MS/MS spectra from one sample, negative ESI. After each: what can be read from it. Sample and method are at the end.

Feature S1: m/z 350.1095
- large (50-100%): 87.0085 [C3H3O3-]
- medium (10-50%): 98.0608 [C5H8NO-]	170.0456 [C7H8NO4-]
- small (0-10%): 146.0433	177.1934	100.0402	65.9481	339.3390	86.1003	71.0981
Which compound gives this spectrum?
C13H20NO10-; most likely C13H21NO10 as [M-H]-. No structure assigned. Likely class: Organooxygen compounds. Confidence 0.95. RT 327 s. Energy setting: 35.
Chance of each structure for C13H21NO10 [M-H]-: 47% N-Acetyl-9-O-acetylneuraminic acid, CC(=O)NC1C(O)CC(O)(C(=O)O)OC1C(O)C(O)COC(C)=O; 10% 7-O-Acetyl-N-acetylneuraminic acid, CC(=O)NC1C(O)CC(O)(C(=O)O)OC1C(OC(C)=O)C(O)CO; 5% CC(=O)NC(C(O)CC(=O)C(=O)O)C(O)C(O)C(O)COC(C)=O; 4% CC(=O)NC1C(O)CC(O)(C(=O)O)OC1C(O)C(CO)OC(C)=O; 3% CC(=O)NC1C(OC(C)=O)CC(O)(C(=O)O)OC1C(O)C(O)CO; 31% none of these

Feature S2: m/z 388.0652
- large (50-100%): 96.9693 [H2O4P-]
- medium (10-50%): 78.9587 [O3P-]
- small (0-10%): 370.0551	98.0608 [C5H8NO-]	138.9799 [C2H4O5P-]	199.0012 [C4H8O7P-]	300.0486 [C8H15NO9P-]	87.0084 [C3H3O3-]	170.0454 [C7H8NO4-]
Identity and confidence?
Composition C11H19NO12P-; not identified further. Likely class: Organooxygen compounds. Confidence 1.00. RT 329 s. Energy setting: 35.

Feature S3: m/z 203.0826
- large (50-100%): 116.0503 [C8H6N-]
- medium (10-50%): 74.0246 [C2H4NO2-]	203.0826 [precursor]	142.0659 [C10H8N-]	116.9282	61.9881	96.9735
Annotation?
Composition C11H11N2O2-; not identified further. Confidence 0.98. RT 328 s. Energy setting: 35.

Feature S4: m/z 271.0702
- large (50-100%): 203.0823 [C11H11N2O2-]	116.0503 [C8H6N-]
- medium (10-50%): 74.0244 [C2H4NO2-]	225.0644 [C11H10N2NaO2-]	142.0659 [C10H8N-]
- small (0-10%): 130.0658 [C9H8N-]	155.1546	159.0925 [C10H11N2-]
Annotation?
Composition C12H12N2NaO4-; not identified further. Another ion of the same compound would help confirm this. Confidence 0.95. RT 328 s. Energy setting: 35.

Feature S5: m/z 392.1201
- large (50-100%): 87.0085 [C3H3O3-]
- medium (10-50%): 98.0608 [C5H8NO-]
- small (0-10%): 170.0453 [C7H8NO4-]
Annotation?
C15H22NO11-; most likely C15H23NO11 as [M-H]-. No structure assigned. Likely class: Organooxygen compounds. Confidence 0.92. RT 330 s. Energy setting: 35.
Chance of each structure for C15H23NO11 [M-H]-: 18% CC(=O)NC1C(O)CC(O)(C(=O)O)OC1C(O)C(COC(C)=O)OC(C)=O; 12% CC(=O)NC1C(O)CC(O)(C(=O)O)OC1C(OC(C)=O)C(O)COC(C)=O; 3% CC(=O)NC(C(O)CC(=O)C(=O)O)C(O)C(OC(C)=O)C(O)COC(C)=O; 67% none of these

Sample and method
Sample origin: Homo sapiens
Instrument: Thermo Fusion Tribrid Orbitrap
Study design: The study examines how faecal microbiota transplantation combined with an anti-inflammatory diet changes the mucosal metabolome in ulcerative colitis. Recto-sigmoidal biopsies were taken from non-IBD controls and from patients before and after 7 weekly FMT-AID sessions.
Sample metadata: treatment: after FMT-AID; material: colon biopsy; clinical group: ulcerative colitis; chromatography: Reversed phase; ACQUITY UPLC CSH C18 (100 x 1 mm, 1.7 um); sample source: Biopsy
Study: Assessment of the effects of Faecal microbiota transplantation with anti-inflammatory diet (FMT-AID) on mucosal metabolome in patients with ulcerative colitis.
